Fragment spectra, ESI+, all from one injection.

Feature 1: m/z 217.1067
> 83.0496 13 = C5H7O+;
> 89.0602 9 = C4H9O2+;
> 101.0600 13 = C5H9O2+;
> 111.0442 47 = C6H7O2+;
> 127.0750 5 = C7H11O2+ loss of C3H6O3;
> 129.0546 22 = C6H9O3+ loss of C4H8O2;
> 155.0701 100 = C8H11O3+ loss of C2H6O2;
> 156.0735 11;
> 173.0807 71 = C8H13O4+ loss of C2H4O;
> 174.0839 8;
> 199.0966 8 = C10H15O4+ loss of H2O;
> 217.1067 69 = C10H17O5+ (precursor)
Interpretation: Composition C10H17O5+; not identified further. Confidence 0.99. RT 3 s.

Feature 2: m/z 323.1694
> 89.0611 6 = C4H9O2+;
> 111.0456 22 = C6H7O2+;
> 129.0562 9 = C6H9O3+;
> 155.0701 43 = C8H11O3+;
> 173.0807 59 = C8H13O4+;
> 174.0859 6;
> 199.0994 8;
> 217.1067 100 = C10H17O5+;
> 218.1100 12;
> 261.1374 6
Interpretation: Composition C14H27O8+; not identified further. Confidence 0.98. RT 4 s.

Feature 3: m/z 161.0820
> 79.0296 11 = C4H3N2+ loss of C4H6N2;
> 92.0499 9 = C6H6N+ loss of C2H3N3;
> 93.0451 58 = C5H5N2+ loss of C3H4N2;
> 94.0404 4 = C4H4N3+ loss of C4H5N;
> 95.0608 18 = C5H7N2+ loss of C3H2N2;
> 96.0448 23;
> 105.0451 4 = C6H5N2+ loss of C2H4N2;
> 107.0607 6 = C6H7N2+ loss of C2H2N2;
> 108.0558 6 = C5H6N3+ loss of C3H3N;
> 111.0555 10;
> 119.0605 21 = C7H7N2+ loss of CH2N2;
> 120.0557 86 = C6H6N3+ loss of C2H3N;
> 121.0644 24;
> 134.0712 18 = C7H8N3+ loss of HCN;
> 136.0505 5;
> 161.0820 100 = C8H9N4+ (precursor)
Interpretation: Composition C8H9N4+; not identified further. Confidence 1.00. RT 8 s.

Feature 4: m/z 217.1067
> 83.0496 12 = C5H7O+;
> 85.0653 4 = C5H9O+;
> 87.0445 4 = C4H7O2+;
> 89.0602 9 = C4H9O2+;
> 101.0600 14 = C5H9O2+;
> 111.0443 51 = C6H7O2+;
> 127.0754 5 = C7H11O2+ loss of C3H6O3;
> 129.0546 21 = C6H9O3+ loss of C4H8O2;
> 155.0701 100 = C8H11O3+ loss of C2H6O2;
> 156.0736 12;
> 173.0807 69 = C8H13O4+ loss of C2H4O;
> 174.0841 7;
> 199.0963 9 = C10H15O4+ loss of H2O;
> 217.1068 68 = C10H17O5+ (precursor)
Interpretation: Composition C10H17O5+; not identified further. Confidence 0.99. RT 8 s.

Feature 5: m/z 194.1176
> 89.0601 12;
> 107.0494 5 = C7H7O+ loss of C4H9NO;
> 109.9601 3;
> 126.9737 3;
> 133.0873 3;
> 135.0439 54 = C8H7O2+ loss of C3H9N;
> 136.0476 6;
> 141.9720 3;
> 142.9799 5;
> 149.9631 4;
> 170.9754 8;
> 172.9778 4;
> 188.9272 6;
> 194.1173 100 = C11H16NO2+ (precursor)
Interpretation: Composition C11H16NO2+; not identified further. Confidence 0.99. RT 11 s.

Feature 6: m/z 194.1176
> 89.0602 10;
> 107.0496 3 = C7H7O+ loss of C4H9NO;
> 109.9601 2;
> 135.0440 52 = C8H7O2+ loss of C3H9N;
> 136.0475 5;
> 142.9802 3;
> 149.9635 2;
> 170.9732 5;
> 188.9276 3;
> 194.1174 100 = C11H16NO2+ (precursor)
Interpretation: Composition C11H16NO2+; not identified further. Confidence 0.99. RT 16 s.

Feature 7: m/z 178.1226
> 91.0546 12 = C7H7+ loss of C4H9NO;
> 118.0864 4;
> 119.0493 48 = C8H7O+ loss of C3H9N;
> 120.0525 5;
> 155.9742 2;
> 157.0177 7;
> 172.9531 2;
> 178.1224 100 = C11H16NO+ (precursor)
Interpretation: Composition C11H16NO+; not identified further. Confidence 1.00. RT 20 s.

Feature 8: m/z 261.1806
> 100.0759 4 = C5H10NO+;
> 112.0760 7 = C6H10NO+;
> 114.0915 100 = C6H12NO+;
> 115.0948 7;
> 149.0232 7;
> 155.0701 19;
> 158.1174 41 = C8H16NO2+;
> 159.1209 5;
> 173.0810 5 = C8H13O4+ loss of C4H12N2;
> 261.1806 97 = C12H25N2O4+ (precursor)
Interpretation: C12H25N2O4+; most likely C12H24N2O4 as [M+H]+. No structure assigned. Confidence 0.97. RT 24 s.
Ranked candidates for C12H24N2O4 [M+H]+: [O-][N+]1(CCOCCN2CCOCC2)CCOCC1 (in silico), p=0.12; other, p=0.88

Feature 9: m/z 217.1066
> 83.0505 15 = C5H7O+;
> 89.0611 10 = C4H9O2+;
> 101.0600 12 = C5H9O2+;
> 111.0443 52 = C6H7O2+;
> 112.0479 5;
> 114.0917 7;
> 118.0865 11;
> 127.0755 6 = C7H11O2+ loss of C3H6O3;
> 129.0547 24 = C6H9O3+ loss of C4H8O2;
> 155.0701 100 = C8H11O3+ loss of C2H6O2;
> 156.0757 12;
> 173.0807 82 = C8H13O4+ loss of C2H4O;
> 174.0867 10;
> 190.9557 6;
> 199.0994 9;
> 217.1062 98 = C10H17O5+ (precursor)
Interpretation: Composition C10H17O5+; not identified further. Confidence 0.99. RT 25 s.

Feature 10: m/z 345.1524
> 82.8670 3;
> 155.0722 15 = C8H11O3+;
> 173.0814 9 = C8H13O4+;
> 322.8658 4;
> 345.1517 100 = C14H26NaO8+ (precursor)
Interpretation: Composition C14H26NaO8+; not identified further. Another ion of the same compound would help confirm this. Confidence 0.94. RT 25 s.

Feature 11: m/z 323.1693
> 111.0444 29 = C6H7O2+;
> 129.0567 12 = C6H9O3+;
> 155.0702 53 = C8H11O3+;
> 173.0808 60 = C8H13O4+;
> 199.0994 11;
> 217.1068 100 = C10H17O5+;
> 218.1141 13
Interpretation: Composition C14H27O8+; not identified further. Class: Fatty Acyls. Confidence 0.98. RT 26 s.

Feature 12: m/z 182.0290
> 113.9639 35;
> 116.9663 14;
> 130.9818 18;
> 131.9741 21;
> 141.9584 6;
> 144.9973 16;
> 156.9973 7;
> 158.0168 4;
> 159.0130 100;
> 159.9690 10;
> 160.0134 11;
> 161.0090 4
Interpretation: No confident match or formula. RT 26 s.

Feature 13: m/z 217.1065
> 83.0497 13 = C5H7O+;
> 89.0602 7 = C4H9O2+;
> 101.0600 11 = C5H9O2+;
> 111.0443 42 = C6H7O2+;
> 127.0754 5 = C7H11O2+ loss of C3H6O3;
> 129.0546 20 = C6H9O3+ loss of C4H8O2;
> 155.0701 77 = C8H11O3+ loss of C2H6O2;
> 156.0734 9;
> 173.0807 61 = C8H13O4+ loss of C2H4O;
> 174.0841 7;
> 194.9429 4;
> 199.0960 7 = C10H15O4+ loss of H2O;
> 217.1056 100 = C10H17O5+ (precursor)
Interpretation: Composition C10H17O5+; not identified further. Confidence 0.99. RT 30 s.

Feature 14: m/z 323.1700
> 111.0457 25 = C6H7O2+;
> 129.0559 9 = C6H9O3+;
> 140.0695 4;
> 155.0701 45 = C8H11O3+;
> 156.0745 5;
> 173.0833 53;
> 174.0859 5;
> 199.0984 5;
> 217.1068 100 = C10H17O5+;
> 218.1119 10;
> 261.1364 6 = C12H21O6+ loss of C2H6O2
Interpretation: Composition C14H27O8+; not identified further. Class: Fatty Acyls. Confidence 0.98. RT 31 s.

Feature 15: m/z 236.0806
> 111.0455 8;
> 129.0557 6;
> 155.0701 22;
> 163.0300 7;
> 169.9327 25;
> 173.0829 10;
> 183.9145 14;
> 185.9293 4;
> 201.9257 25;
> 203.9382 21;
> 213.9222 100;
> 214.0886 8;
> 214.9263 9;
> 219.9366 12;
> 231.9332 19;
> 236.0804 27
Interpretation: Not annotated. RT 33 s.

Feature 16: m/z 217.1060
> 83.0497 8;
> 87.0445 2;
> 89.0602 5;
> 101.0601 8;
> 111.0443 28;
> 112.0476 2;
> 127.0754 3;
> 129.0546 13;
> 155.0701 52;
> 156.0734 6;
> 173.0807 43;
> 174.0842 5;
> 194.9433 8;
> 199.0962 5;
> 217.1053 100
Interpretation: No confident match or formula. RT 36 s.

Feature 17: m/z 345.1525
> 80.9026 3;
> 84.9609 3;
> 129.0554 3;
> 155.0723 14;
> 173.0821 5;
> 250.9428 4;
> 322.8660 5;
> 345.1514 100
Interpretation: No confident match or formula. RT 38 s.

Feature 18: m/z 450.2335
> 83.0504 5 = C5H7O+;
> 111.0457 9 = C6H7O2+;
> 155.0702 100 = C8H11O3+;
> 156.0760 8;
> 173.0833 24;
> 217.1069 20 = C10H17O5+;
> 389.1787 12 = C18H29O9+ loss of C2H7NO;
> 433.2064 72 = C20H33O10+ loss of NH3;
> 434.2094 19
Interpretation: Composition C20H36NO10+; not identified further. Class: Carboxylic acids and derivatives. Confidence 0.99. RT 40 s.

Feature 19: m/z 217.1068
> 83.0497 16 = C5H7O+;
> 89.0602 9 = C4H9O2+;
> 101.0600 15 = C5H9O2+;
> 111.0443 53 = C6H7O2+;
> 127.0753 6 = C7H11O2+ loss of C3H6O3;
> 129.0547 23 = C6H9O3+ loss of C4H8O2;
> 155.0701 100 = C8H11O3+ loss of C2H6O2;
> 156.0735 10;
> 173.0807 81 = C8H13O4+ loss of C2H4O;
> 174.0843 8;
> 194.9434 24;
> 199.0963 10 = C10H15O4+ loss of H2O;
> 217.1062 85 = C10H17O5+ (precursor)
Interpretation: Composition C10H17O5+; not identified further. Confidence 0.99. RT 41 s.

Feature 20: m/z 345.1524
> 155.0720 14 = C8H11O3+;
> 173.0823 8 = C8H13O4+;
> 294.8734 5;
> 322.8647 10;
> 345.1518 100 = C14H26NaO8+ (precursor)
Interpretation: Composition C14H26NaO8+; not identified further. Class: Fatty Acyls. Another ion of the same compound would help confirm this. Confidence 0.97. RT 43 s.

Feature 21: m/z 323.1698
> 89.0610 5 = C4H9O2+;
> 111.0442 25 = C6H7O2+;
> 129.0557 12 = C6H9O3+;
> 140.0697 16;
> 155.0723 54 = C8H11O3+;
> 173.0807 70 = C8H13O4+;
> 174.0866 5;
> 217.1067 100 = C10H17O5+;
> 218.1129 9;
> 261.1362 5 = C12H21O6+ loss of C2H6O2
Interpretation: Composition C14H27O8+; not identified further. Confidence 0.98. RT 44 s.

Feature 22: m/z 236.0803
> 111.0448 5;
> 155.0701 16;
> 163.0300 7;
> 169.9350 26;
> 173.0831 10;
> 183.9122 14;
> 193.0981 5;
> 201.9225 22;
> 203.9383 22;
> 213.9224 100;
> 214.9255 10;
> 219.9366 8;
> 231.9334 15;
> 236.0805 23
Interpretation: Unassigned. RT 49 s.

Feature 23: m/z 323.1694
> 111.0442 28 = C6H7O2+;
> 129.0560 5 = C6H9O3+;
> 140.0699 12;
> 155.0702 55 = C8H11O3+;
> 173.0832 55;
> 199.0988 7;
> 217.1070 100 = C10H17O5+;
> 218.1135 17
Interpretation: Composition C14H27O8+; not identified further. Confidence 0.98. RT 49 s.

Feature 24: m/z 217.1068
> 83.0496 15 = C5H7O+;
> 89.0602 11 = C4H9O2+;
> 101.0600 13 = C5H9O2+;
> 111.0443 52 = C6H7O2+;
> 127.0752 6 = C7H11O2+ loss of C3H6O3;
> 129.0546 26 = C6H9O3+ loss of C4H8O2;
> 155.0701 100 = C8H11O3+ loss of C2H6O2;
> 156.0738 10;
> 173.0807 78 = C8H13O4+ loss of C2H4O;
> 174.0842 9;
> 194.9434 32;
> 195.9439 4;
> 199.0962 10 = C10H15O4+ loss of H2O;
> 217.1063 81 = C10H17O5+ (precursor)
Interpretation: Composition C10H17O5+; not identified further. Confidence 0.99. RT 52 s.

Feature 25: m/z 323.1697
> 111.0455 18 = C6H7O2+;
> 129.0555 7 = C6H9O3+;
> 140.0692 5;
> 145.0727 4;
> 155.0700 56 = C8H11O3+;
> 156.0748 6;
> 173.0809 66 = C8H13O4+;
> 217.1070 100 = C10H17O5+;
> 218.1144 8
Interpretation: Composition C14H27O8+; not identified further. Class: Fatty Acyls. Confidence 0.98. RT 56 s.

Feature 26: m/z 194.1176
> 89.0601 9;
> 107.0494 4 = C7H7O+ loss of C4H9NO;
> 109.9591 3;
> 133.0874 3;
> 135.0440 54 = C8H7O2+ loss of C3H9N;
> 136.0475 6;
> 142.9800 3;
> 170.9755 5;
> 172.9946 3;
> 194.1174 100 = C11H16NO2+ (precursor)
Interpretation: Composition C11H16NO2+; not identified further. Confidence 0.99. RT 56 s.

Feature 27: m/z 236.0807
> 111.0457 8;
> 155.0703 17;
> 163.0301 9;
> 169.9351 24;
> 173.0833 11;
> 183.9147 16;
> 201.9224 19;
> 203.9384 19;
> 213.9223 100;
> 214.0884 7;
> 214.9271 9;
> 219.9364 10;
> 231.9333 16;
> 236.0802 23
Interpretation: No annotation. RT 56 s.

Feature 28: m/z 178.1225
> 88.0229 5;
> 91.0547 15 = C7H7+ loss of C4H9NO;
> 119.0493 48 = C8H7O+ loss of C3H9N;
> 120.0542 5;
> 132.1038 3;
> 155.9748 5;
> 156.9830 2;
> 172.9529 3;
> 174.9848 12;
> 178.1251 100 = C11H16NO+ (precursor)
Interpretation: Composition C11H16NO+; not identified further. Confidence 1.00. RT 58 s.

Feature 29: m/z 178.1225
> 88.0221 4;
> 91.0547 13 = C7H7+ loss of C4H9NO;
> 119.0492 44 = C8H7O+ loss of C3H9N;
> 120.0541 4;
> 121.0663 2 = C8H9O+ loss of C3H7N;
> 132.1031 2;
> 155.9746 5;
> 172.9524 3;
> 174.9847 12;
> 178.1250 100 = C11H16NO+ (precursor)
Interpretation: Composition C11H16NO+; not identified further. Confidence 1.00. RT 64 s.

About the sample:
Species: Homo sapiens
Instrument: Q Exactive
Preparation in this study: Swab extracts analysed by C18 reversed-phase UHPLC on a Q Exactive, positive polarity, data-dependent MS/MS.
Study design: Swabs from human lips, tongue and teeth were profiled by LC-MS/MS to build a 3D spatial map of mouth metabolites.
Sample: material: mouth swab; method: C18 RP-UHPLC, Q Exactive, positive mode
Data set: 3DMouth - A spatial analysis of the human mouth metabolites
